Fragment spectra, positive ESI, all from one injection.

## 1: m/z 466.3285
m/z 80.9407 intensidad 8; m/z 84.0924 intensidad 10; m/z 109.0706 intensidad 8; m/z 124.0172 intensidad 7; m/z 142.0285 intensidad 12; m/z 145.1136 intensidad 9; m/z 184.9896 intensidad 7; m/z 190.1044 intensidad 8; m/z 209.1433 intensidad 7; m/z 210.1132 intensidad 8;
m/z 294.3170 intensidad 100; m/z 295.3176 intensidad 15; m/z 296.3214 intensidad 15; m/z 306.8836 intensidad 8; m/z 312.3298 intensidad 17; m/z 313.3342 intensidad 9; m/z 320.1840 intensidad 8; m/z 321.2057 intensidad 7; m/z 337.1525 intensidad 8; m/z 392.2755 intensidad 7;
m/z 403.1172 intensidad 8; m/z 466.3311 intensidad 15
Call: Composition C23H49NO6P+; not identified further. Likely class: Glycerophospholipids. (p = 0.94). Eluted at 7.6 min.
Assigned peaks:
- 210.1132: C11H16NO3+
- 294.3170: C20H40N+
- 466.3311: precursor

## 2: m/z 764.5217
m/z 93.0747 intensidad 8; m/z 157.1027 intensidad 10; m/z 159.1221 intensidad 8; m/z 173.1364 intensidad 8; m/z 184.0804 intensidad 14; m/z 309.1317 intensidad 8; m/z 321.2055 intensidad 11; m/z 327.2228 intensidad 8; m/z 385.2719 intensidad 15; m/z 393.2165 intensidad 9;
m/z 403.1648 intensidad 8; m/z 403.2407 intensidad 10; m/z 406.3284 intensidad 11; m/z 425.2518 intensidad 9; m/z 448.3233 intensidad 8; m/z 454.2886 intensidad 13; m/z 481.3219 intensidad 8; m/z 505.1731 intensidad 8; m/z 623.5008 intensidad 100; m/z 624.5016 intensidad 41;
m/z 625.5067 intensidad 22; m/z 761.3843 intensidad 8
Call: phosphatidylethanolamine; PE 38:6; C43H74NO8P; [M+H]+. Eluted at 9.2 min.
Assigned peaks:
- 321.2055: C19H29O4+
- 393.2165: C22H34O4P+
- 403.1648: C22H28O5P+

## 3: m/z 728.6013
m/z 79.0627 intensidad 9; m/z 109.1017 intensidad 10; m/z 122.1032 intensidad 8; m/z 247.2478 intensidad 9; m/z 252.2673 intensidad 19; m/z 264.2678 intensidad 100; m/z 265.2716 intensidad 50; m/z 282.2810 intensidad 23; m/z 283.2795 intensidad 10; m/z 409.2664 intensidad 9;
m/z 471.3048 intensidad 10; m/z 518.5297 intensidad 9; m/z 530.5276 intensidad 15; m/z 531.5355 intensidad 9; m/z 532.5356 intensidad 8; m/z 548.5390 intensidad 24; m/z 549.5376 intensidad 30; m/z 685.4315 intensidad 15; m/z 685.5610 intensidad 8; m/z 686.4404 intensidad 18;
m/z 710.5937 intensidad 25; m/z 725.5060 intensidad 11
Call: [M+H]+ of HexCer 18:1;O2/18:0, C42H81NO8 (rule-based lipid annotation). Eluted at 12.3 min.
Assigned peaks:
- 109.1017: C8H13+
- 252.2673: C17H34N+
- 264.2678: C18H34N+
- 518.5297: C35H68NO+
- 530.5276: C36H68NO+
- 548.5390: C36H70NO2+
- 549.5376: C40H69+
- 685.5610: C40H77O8+ (C2H5N lost)
- 710.5937: C42H80NO7+ (H2O lost)

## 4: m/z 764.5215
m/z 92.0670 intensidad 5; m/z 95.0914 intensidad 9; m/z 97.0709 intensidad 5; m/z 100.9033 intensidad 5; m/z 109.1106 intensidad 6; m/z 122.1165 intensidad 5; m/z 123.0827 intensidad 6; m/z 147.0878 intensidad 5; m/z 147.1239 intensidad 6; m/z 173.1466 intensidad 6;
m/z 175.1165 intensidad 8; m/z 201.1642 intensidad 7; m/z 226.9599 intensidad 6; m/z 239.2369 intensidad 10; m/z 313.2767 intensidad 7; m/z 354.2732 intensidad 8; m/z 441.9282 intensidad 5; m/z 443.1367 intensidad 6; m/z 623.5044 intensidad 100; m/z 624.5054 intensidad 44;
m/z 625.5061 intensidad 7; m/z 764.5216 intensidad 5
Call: phosphatidylethanolamine; PE 38:6; C43H74NO8P; [M+H]+. Only the total of carbons and double bonds is known. Eluted at 13.3 min.
Assigned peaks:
- 201.1642: C15H21+
- 239.2369: C16H31O+
- 623.5044: C41H67O4+
- 764.5216: precursor

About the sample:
Organism or sample type: Mus musculus
Instrument: maXis
Genotype: specific pathogen free
Sex: female
Method: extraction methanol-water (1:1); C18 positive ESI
Health: healthy
Extract: methanol-water (1:1)
Dataset: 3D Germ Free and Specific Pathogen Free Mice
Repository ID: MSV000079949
